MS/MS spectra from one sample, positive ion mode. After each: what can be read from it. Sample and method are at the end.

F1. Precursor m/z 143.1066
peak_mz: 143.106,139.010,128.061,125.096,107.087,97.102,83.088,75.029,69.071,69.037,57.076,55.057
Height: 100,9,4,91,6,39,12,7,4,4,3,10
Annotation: Ion formula C8H15O2+; adduct and structure open. Another ion of the same compound would help confirm this. Elutes at 13.6 min.
Fragment ions: m/z 143.106 C8H15O2+ precursor | m/z 125.096 C8H13O+ (loss of H2O) | m/z 107.087 C8H11+ (loss of 2 H2O) | m/z 97.102 C7H13+ (loss of CH2O2) | m/z 69.071 C5H9+ (loss of C3H6O2)

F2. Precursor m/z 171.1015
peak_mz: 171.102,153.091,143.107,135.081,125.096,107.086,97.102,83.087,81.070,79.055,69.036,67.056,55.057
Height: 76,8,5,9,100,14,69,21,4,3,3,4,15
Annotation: Ion formula C9H15O3+; adduct and structure open. Elutes at 13.6 min.
Possible structures for C9H14O3 [M+H]+ (probability): 3-butyl-3-methyloxolane-2,5-dione, CCCCC1(C)CC(=O)OC1=O (0.05) | 3,3,4,4-tetramethyloxane-2,6-dione, CC1(C)CC(=O)OC(=O)C1(C)C (0.05) | 3-methyl-3-propyloxane-2,6-dione, CCCC1(C)CCC(=O)OC1=O (0.03) | none of these (0.87)
Fragment ions: m/z 171.102 C9H15O3+ precursor | m/z 153.091 C9H13O2+ (loss of H2O) | m/z 143.107 C8H15O2+ (loss of CO) | m/z 135.081 C9H11O+ (loss of 2 H2O) | m/z 125.096 C8H13O+ (loss of CH2O2) | m/z 107.086 C8H11+ (loss of CH2O2 + H2O) | m/z 97.102 C7H13+ (loss of C2H2O3) | m/z 83.087 C6H11+ (loss of C3H4O3) | m/z 81.070 C6H9+ (loss of C3H6O3)

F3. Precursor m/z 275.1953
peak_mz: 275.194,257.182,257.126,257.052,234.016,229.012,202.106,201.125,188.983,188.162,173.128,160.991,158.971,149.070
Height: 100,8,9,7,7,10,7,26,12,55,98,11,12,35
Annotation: Ion C13H27N2O4+, likely [M+H]+ of C13H26N2O4; structure open. Elutes at 13.9 min.
Possible structures for C13H26N2O4 [M+H]+ (probability): CCCCOC(=O)C(CC(C)C)NC(=O)C(N)CO (0.23) | none of these (0.77)
Fragment ions: m/z 275.194 C13H27N2O4+ precursor | m/z 202.106 C9H16NO4+ (loss of C4H11N) | m/z 201.125 C9H17N2O3+ (loss of C4H10O) | m/z 173.128 C8H17N2O2+ | m/z 149.070 C8H9N2O+

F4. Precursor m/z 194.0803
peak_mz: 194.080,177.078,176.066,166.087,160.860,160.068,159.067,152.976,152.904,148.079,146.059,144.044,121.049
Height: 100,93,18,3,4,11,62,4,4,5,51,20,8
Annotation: Ion C10H12NO3+, likely [M+H]+ of C10H11NO3; structure open. Elutes at 14.2 min.
Fragment ions: m/z 194.080 C10H12NO3+ precursor | m/z 146.059 C9H8NO+ (loss of CH4O2) | m/z 144.044 C9H6NO+ (loss of CH6O2)

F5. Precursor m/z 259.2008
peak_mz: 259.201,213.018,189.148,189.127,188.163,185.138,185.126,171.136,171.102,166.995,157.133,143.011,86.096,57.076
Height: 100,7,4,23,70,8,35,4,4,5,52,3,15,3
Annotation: Ion C13H27N2O3+, likely [M+H]+ of C13H26N2O3; structure open. Elutes at 14.2 min.
Fragment ions: m/z 259.201 C13H27N2O3+ precursor | m/z 189.148 C10H21O3+ (loss of C3H6N2) | m/z 188.163 C10H22NO2+ (loss of C3H5NO) | m/z 171.102 C9H15O3+ (loss of C4H12N2) | m/z 157.133 C8H17N2O+ | m/z 86.096 C5H12N+

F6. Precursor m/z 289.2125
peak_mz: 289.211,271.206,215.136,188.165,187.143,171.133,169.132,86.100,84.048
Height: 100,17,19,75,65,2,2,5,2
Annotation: Ion C14H29N2O4+, likely [M+H]+ of C14H28N2O4; structure open. Class: Carboxylic acids and derivatives. Elutes at 14.2 min.
Fragment ions: m/z 289.211 C14H29N2O4+ precursor | m/z 188.165 C10H22NO2+ | m/z 187.143 C9H19N2O2+

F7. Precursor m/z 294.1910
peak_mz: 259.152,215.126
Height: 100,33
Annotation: Ion C13H28NO6+, likely [M+NH4]+ of C13H24O6; structure open. Elutes at 14.5 min.
Possible structures for C13H24O6 [M+NH4]+ (probability): bis(2-hydroxyethyl) nonanedioate, O=C(CCCCCCCC(=O)OCCO)OCCO (0.43) | 9-[2-(2-hydroxyethoxy)ethoxy]-9-oxononanoic acid, O=C(O)CCCCCCCC(=O)OCCOCCO (0.18) | bis(2-hydroxyethyl) 2,2-di(propan-2-yl)propanedioate, CC(C)C(C(=O)OCCO)(C(=O)OCCO)C(C)C (0.07) | none of these (0.32)
Fragment ions: m/z 259.152 C13H23O5+ (loss of H2O + NH3) | m/z 215.126 C11H19O4+ (loss of C2H9NO2)

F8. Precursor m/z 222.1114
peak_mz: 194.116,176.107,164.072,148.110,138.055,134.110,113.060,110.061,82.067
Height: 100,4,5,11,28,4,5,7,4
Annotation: Ion C12H16NO3+, likely [M+H]+ of C12H15NO3; structure open. Elutes at 14.7 min.
Possible structures for C12H15NO3 [M+H]+ (probability): CCC(C)C1C(=O)OCc2ccc(C=O)n21 (0.42) | Cc1ccc(C=O)n1C1C(=O)OC(C)C1C (in silico) (0.03) | none of these (0.55)
Fragment ions: m/z 194.116 C11H16NO2+ (loss of CO) | m/z 176.107 C11H14NO+ (loss of CH2O2) | m/z 164.072 C9H10NO2+ (loss of C3H6O) | m/z 138.055 C7H8NO2+ (loss of C5H8O) | m/z 113.060 C6H9O2+ | m/z 110.061 C6H8NO+

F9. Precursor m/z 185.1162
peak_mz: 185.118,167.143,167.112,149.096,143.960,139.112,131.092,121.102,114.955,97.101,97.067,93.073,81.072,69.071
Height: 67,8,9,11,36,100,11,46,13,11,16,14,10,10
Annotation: Ion formula C10H17O3+; adduct and structure open. Class: Lactones. Elutes at 14.8 min.
Fragment ions: m/z 185.118 C10H17O3+ precursor | m/z 149.096 C10H13O+ (loss of 2 H2O) | m/z 139.112 C9H15O+ (loss of CH2O2) | m/z 121.102 C9H13+ (loss of CH2O2 + H2O) | m/z 97.101 C7H13+ (loss of C3H4O3) | m/z 69.071 C5H9+

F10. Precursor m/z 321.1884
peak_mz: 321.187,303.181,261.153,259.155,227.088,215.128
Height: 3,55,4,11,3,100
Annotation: Ion C15H29O7+, likely [M+H]+ of C15H28O7; structure open. Elutes at 14.8 min.
Possible structures for C15H28O7 [M+H]+ (probability): O=C(O)CCCCCCCC(=O)OCCOCCOCCO (in silico) (0.20) | O=C(CCCCCCCC(=O)OCCOCCO)OCCO (in silico) (0.03) | none of these (0.77)
Fragment ions: m/z 321.187 C15H29O7+ precursor | m/z 303.181 C15H27O6+ (loss of H2O) | m/z 259.155 C13H23O5+ (loss of C2H6O2) | m/z 215.128 C11H19O4+

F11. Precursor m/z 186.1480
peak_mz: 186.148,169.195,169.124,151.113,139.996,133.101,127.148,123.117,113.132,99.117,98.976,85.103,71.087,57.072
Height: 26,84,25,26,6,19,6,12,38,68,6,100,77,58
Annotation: Ion formula C10H20NO2+; adduct and structure open. Elutes at 15.2 min.
Fragment ions: m/z 186.148 C10H20NO2+ precursor | m/z 151.113 C10H15O+ (loss of H2O + NH3) | m/z 133.101 C10H13+ (loss of 2 H2O + NH3) | m/z 127.148 C9H19+ (loss of CHNO2) | m/z 123.117 C9H15+ (loss of CH5NO2) | m/z 113.132 C8H17+ (loss of C2H3NO2) | m/z 99.117 C7H15+ (loss of C3H5NO2) | m/z 85.103 C6H13+

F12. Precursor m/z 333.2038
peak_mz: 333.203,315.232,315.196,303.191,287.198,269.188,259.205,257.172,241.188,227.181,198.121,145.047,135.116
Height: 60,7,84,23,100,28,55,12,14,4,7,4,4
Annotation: Ion C20H29O4+, likely [M+H]+ of C20H28O4; structure open. Elutes at 15.2 min.
Fragment ions: m/z 333.203 C20H29O4+ precursor | m/z 315.196 C20H27O3+ (loss of H2O) | m/z 287.198 C19H27O2+ (loss of CH2O2) | m/z 269.188 C19H25O+ (loss of CH2O2 + H2O) | m/z 259.205 C18H27O+ (loss of C2H2O3)

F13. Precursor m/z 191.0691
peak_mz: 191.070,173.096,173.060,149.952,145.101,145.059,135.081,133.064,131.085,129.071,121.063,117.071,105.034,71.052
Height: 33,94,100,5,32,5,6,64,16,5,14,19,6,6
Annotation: Ion formula C11H11O3+; adduct and structure open. Elutes at 15.2 min.
Fragment ions: m/z 191.070 C11H11O3+ precursor | m/z 173.060 C11H9O2+ (loss of H2O) | m/z 135.081 C9H11O+ (loss of C2O2) | m/z 133.064 C9H9O+ (loss of C2H2O2) | m/z 129.071 C10H9+ (loss of CH2O3) | m/z 121.063 C8H9O+ (loss of C3H2O2) | m/z 117.071 C9H9+ (loss of C2H2O3) | m/z 105.034 C7H5O+ (loss of C4H6O2)

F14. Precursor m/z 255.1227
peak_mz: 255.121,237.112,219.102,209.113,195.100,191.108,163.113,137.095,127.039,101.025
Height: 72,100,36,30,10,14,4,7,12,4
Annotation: Ion C13H19O5+, likely [M+H]+ of C13H18O5; structure open. Elutes at 15.3 min.
Possible structures for C13H18O5 [M+H]+ (probability): Phomalone, CCCC(=O)c1c(OC)cc(O)c(CCO)c1O (0.20) | none of these (0.80)
Fragment ions: m/z 255.121 C13H19O5+ precursor | m/z 237.112 C13H17O4+ (loss of H2O) | m/z 219.102 C13H15O3+ (loss of 2 H2O) | m/z 195.100 C11H15O3+ (loss of C2H4O2) | m/z 191.108 C12H15O2+ (loss of CH2O2 + H2O) | m/z 163.113 C11H15O+ (loss of C2H4O4) | m/z 137.095 C9H13O+ | m/z 127.039 C6H7O3+

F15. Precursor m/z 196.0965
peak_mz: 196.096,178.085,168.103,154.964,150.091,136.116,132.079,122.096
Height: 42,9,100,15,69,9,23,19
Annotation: Ion C10H14NO3+, likely [M+H]+ of C10H13NO3; structure open. Elutes at 15.4 min.
Fragment ions: m/z 196.096 C10H14NO3+ precursor | m/z 178.085 C10H12NO2+ (loss of H2O) | m/z 168.103 C9H14NO2+ (loss of CO) | m/z 150.091 C9H12NO+ (loss of CH2O2) | m/z 132.079 C9H10N+ (loss of CH2O2 + H2O) | m/z 122.096 C8H12N+ (loss of C2H2O3)

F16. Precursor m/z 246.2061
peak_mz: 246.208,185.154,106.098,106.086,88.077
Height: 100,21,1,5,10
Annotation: Ion C13H28NO3+, likely [M+H]+ of C13H27NO3; structure open. Elutes at 15.4 min.
Possible structures for C13H27NO3 [M+H]+ (probability): 2-(2-hydroxyethylamino)ethyl nonanoate, CCCCCCCCC(=O)OCCNCCO (0.21) | N,N-bis(2-hydroxyethyl)nonanamide, CCCCCCCCC(=O)N(CCO)CCO (0.21) | none of these (0.58)
Fragment ions: m/z 246.208 C13H28NO3+ precursor | m/z 185.154 C11H21O2+ (loss of C2H7NO) | m/z 106.086 C4H12NO2+ | m/z 88.077 C4H10NO+

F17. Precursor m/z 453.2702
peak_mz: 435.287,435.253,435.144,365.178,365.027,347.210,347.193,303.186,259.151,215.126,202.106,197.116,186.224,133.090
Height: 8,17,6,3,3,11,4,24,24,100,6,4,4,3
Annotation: Ion formula C21H41O10+; adduct and structure open. Another ion of the same compound would help confirm this. Elutes at 15.5 min.
Fragment ions: m/z 259.151 C13H23O5+ | m/z 215.126 C11H19O4+

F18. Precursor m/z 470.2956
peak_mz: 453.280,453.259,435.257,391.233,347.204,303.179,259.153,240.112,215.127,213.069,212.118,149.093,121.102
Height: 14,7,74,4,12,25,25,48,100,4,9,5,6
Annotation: Ion C21H44NO10+, likely [M+NH4]+ of C21H40O10; structure open. Elutes at 15.5 min.
Possible structures for C21H40O10 [M+NH4]+ (probability): O=C(O)CCCCCCCC(=O)OCCOCCOCCOCCOCCOCCO (in silico) (0.21) | none of these (0.79)
Fragment ions: m/z 435.257 C21H39O9+ (loss of H2O + NH3) | m/z 391.233 C19H35O8+ (loss of C2H9NO2) | m/z 215.127 C11H19O4+ | m/z 121.102 C9H13+

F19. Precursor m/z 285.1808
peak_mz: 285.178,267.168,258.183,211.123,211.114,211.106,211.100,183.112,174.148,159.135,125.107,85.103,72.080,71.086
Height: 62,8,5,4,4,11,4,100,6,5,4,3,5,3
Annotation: C14H25N2O4+ fits the precursor and fragments; [M+H]+ of C14H24N2O4. Structure not assigned. Elutes at 15.6 min.
Fragment ions: m/z 285.178 C14H25N2O4+ precursor | m/z 267.168 C14H23N2O3+ (loss of H2O) | m/z 211.106 C10H15N2O3+ (loss of C4H10O) | m/z 183.112 C9H15N2O2+ | m/z 174.148 C9H20NO2+ | m/z 125.107 C7H13N2+ | m/z 72.080 C4H10N+

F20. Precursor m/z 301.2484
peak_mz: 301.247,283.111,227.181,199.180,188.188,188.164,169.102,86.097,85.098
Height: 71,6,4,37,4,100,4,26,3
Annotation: Ion C16H33N2O3+, likely [M+H]+ of C16H32N2O3; structure open. Class: Carboxylic acids and derivatives. Elutes at 15.6 min.
Possible structures for C16H32N2O3 [M+H]+ (probability): CCCCOC(=O)C(CC(C)C)NC(=O)C(N)CC(C)C (in silico) (0.10) | none of these (0.90)
Fragment ions: m/z 301.247 C16H33N2O3+ precursor | m/z 199.180 C11H23N2O+ | m/z 188.164 C10H22NO2+ | m/z 86.097 C5H12N+

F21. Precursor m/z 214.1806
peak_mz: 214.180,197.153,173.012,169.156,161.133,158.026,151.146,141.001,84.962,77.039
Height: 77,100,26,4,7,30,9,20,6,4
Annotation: Ion formula C12H24NO2+; adduct and structure open. Elutes at 15.7 min.
Fragment ions: m/z 214.180 C12H24NO2+ precursor | m/z 197.153 C12H21O2+ (loss of NH3) | m/z 161.133 C12H17+ (loss of 2 H2O + NH3)

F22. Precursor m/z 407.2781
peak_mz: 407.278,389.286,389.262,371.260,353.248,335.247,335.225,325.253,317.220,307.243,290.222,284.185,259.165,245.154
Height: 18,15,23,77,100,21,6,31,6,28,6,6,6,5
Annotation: Ion C24H39O5+, likely [M+H]+ of C24H38O5; structure open. Class: Steroids and steroid derivatives. Elutes at 15.9 min.
Possible structures for C24H38O5 [M+H]+ (probability): 3-alpha-7-beta-12-keto, CC(CCC(=O)O)C1CCC2C3C(O)CC4CC(O)CCC4(C)C3CC(=O)C12C (0.26) | 7-Ketodeoxycholic acid, CC(CCC(=O)O)C1CCC2C3C(=O)CC4CC(O)CCC4(C)C3CC(O)C12C (0.05) | 3alpha,9alpha-Dihydroxy-11-oxo-5beta-cholan-24-oic Acid, CC(CCC(=O)O)C1CCC2C3CCC4CC(O)CCC4(C)C3(O)C(=O)CC12C (0.05) | none of these (0.64)
Fragment ions: m/z 407.278 C24H39O5+ precursor | m/z 371.260 C24H35O3+ (loss of 2 H2O) | m/z 353.248 C24H33O2+ (loss of 3 H2O) | m/z 335.225 C20H31O4+ (loss of C4H8O) | m/z 325.253 C23H33O+ (loss of CH6O4) | m/z 307.243 C23H31+ | m/z 245.154 C16H21O2+

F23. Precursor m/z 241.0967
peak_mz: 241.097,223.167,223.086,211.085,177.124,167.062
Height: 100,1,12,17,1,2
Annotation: Ion C14H13N2O2+, likely [M+H]+ of C14H12N2O2; structure open. Elutes at 15.9 min.
Possible structures for C14H12N2O2 [M+H]+ (probability): 3-hydroxy-1-(9H-pyrido[3,4-b]indol-1-yl)propan-1-one, O=C(CCO)c1nccc2c1[nH]c1ccccc12 (in silico) (0.14) | none of these (0.86)
Fragment ions: m/z 241.097 C14H13N2O2+ precursor | m/z 223.086 C14H11N2O+ (loss of H2O) | m/z 211.085 C13H11N2O+ (loss of CH2O) | m/z 167.062 C11H7N2+ (loss of C3H6O2)

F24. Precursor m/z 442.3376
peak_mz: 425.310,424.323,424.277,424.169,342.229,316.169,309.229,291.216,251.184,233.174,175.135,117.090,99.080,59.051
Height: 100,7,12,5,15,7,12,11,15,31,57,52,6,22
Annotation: Ion formula C21H48NO8+; adduct and structure open. Elutes at 16.1 min.
Fragment ions: m/z 425.310 C21H45O8+ (loss of NH3) | m/z 424.323 C21H46NO7+ (loss of H2O) | m/z 309.229 C15H33O6+ | m/z 251.184 C12H27O5+ | m/z 233.174 C12H25O4+ | m/z 117.090 C6H13O2+ | m/z 99.080 C6H11O+

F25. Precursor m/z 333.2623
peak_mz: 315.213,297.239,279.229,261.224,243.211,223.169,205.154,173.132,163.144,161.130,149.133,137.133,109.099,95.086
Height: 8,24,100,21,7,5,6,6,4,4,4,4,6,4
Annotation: Ion C18H37O5+, likely [M+H]+ of C18H36O5; structure open. Class: Fatty Acyls. Elutes at 16.2 min.
Fragment ions: m/z 279.229 C18H31O2+ (loss of 3 H2O) | m/z 261.224 C18H29O+ (loss of H8O4) | m/z 243.211 C18H27+ (loss of H10O5) | m/z 173.132 C13H17+ | m/z 137.133 C10H17+ | m/z 95.086 C7H11+

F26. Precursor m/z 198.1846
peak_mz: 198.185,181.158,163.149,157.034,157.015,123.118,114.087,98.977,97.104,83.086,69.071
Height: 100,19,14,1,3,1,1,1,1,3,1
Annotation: Ion formula C12H24NO+; adduct and structure open. Elutes at 16.3 min.
Fragment ions: m/z 198.185 C12H24NO+ precursor | m/z 181.158 C12H21O+ (loss of NH3) | m/z 163.149 C12H19+ (loss of H2O + NH3) | m/z 83.086 C6H11+ | m/z 69.071 C5H9+

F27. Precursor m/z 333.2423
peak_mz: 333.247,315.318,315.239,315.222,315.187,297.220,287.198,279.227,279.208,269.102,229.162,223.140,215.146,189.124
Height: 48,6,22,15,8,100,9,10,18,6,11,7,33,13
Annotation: Ion formula C21H33O3+; adduct and structure open. Elutes at 16.4 min.
Possible structures (probability): Tetrahydrocorticosterone, CC12CC(O)C3C(CCC4CC(O)CCC43C)C1CCC2C(=O)CO as [M+H-H2O]+ (0.19) | CC(=O)C1CCC2C3CC=C4CC(O)CCC4(C)C3CC(O)C12C as [M+H]+ (0.09) | CC1OC2C(=O)C3C(CCC4CC(O)CCC43C)C3CCC1C23C as [M+H]+ (0.05) | none of these (0.67)
Fragment ions: m/z 297.220 C21H29O+ (loss of 2 H2O) | m/z 287.198 C19H27O2+ (loss of C2H6O) | m/z 279.208 C21H27+ (loss of 3 H2O)

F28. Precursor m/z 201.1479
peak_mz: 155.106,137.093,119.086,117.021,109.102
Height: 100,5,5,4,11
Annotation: Ion C11H21O3+, likely [M+H]+ of C11H20O3; structure open. Elutes at 16.4 min.
Fragment ions: m/z 155.106 C9H15O2+ (loss of C2H6O) | m/z 119.086 C9H11+ (loss of C2H10O3) | m/z 109.102 C8H13+ (loss of C3H8O3)

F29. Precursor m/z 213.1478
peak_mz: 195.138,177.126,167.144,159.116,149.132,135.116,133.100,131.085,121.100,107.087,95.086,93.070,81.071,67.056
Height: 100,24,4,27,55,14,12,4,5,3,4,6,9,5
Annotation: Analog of Loliolide (CC1(C)CC(O)CC2(C)OC(=O)C=C12); mass difference +16.0313, +CH4. Formula C12H20O3, [M+H]+. The formula is firmer than the structure. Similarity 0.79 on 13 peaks. Elutes at 16.5 min.
Fragment ions: m/z 195.138 C12H19O2+ (loss of H2O) | m/z 177.126 C12H17O+ (loss of 2 H2O) | m/z 167.144 C11H19O+ (loss of CH2O2) | m/z 159.116 C12H15+ (loss of 3 H2O) | m/z 149.132 C11H17+ (loss of CH2O2 + H2O) | m/z 135.116 C10H15+ (loss of C2H6O3) | m/z 133.100 C10H13+ (loss of C2H8O3) | m/z 131.085 C10H11+ (loss of C2H10O3) | m/z 121.100 C9H13+ (loss of C3H8O3) | m/z 107.087 C8H11+ | m/z 95.086 C7H11+ | m/z 93.070 C7H9+ | m/z 81.071 C6H9+

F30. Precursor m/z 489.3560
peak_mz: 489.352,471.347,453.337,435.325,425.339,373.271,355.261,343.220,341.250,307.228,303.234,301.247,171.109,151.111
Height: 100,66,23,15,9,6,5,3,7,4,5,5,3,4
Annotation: Ion formula C30H49O5+; adduct and structure open. Elutes at 16.5 min.
Fragment ions: m/z 489.352 C30H49O5+ precursor | m/z 471.347 C30H47O4+ (loss of H2O) | m/z 453.337 C30H45O3+ (loss of 2 H2O) | m/z 435.325 C30H43O2+ (loss of 3 H2O) | m/z 425.339 C29H45O2+ (loss of CH2O2 + H2O) | m/z 373.271 C24H37O3+ | m/z 355.261 C24H35O2+ | m/z 341.250 C23H33O2+ | m/z 307.228 C19H31O3+ | m/z 303.234 C20H31O2+ | m/z 151.111 C10H15O+

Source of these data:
MS platform: TripleTOF 5600
Run details: material: culture medium; run type: medium control; treatment: 5.13 M NaCl; method: TripleTOF 5600+ positive, Phenyl-Hexyl nanoLC
Data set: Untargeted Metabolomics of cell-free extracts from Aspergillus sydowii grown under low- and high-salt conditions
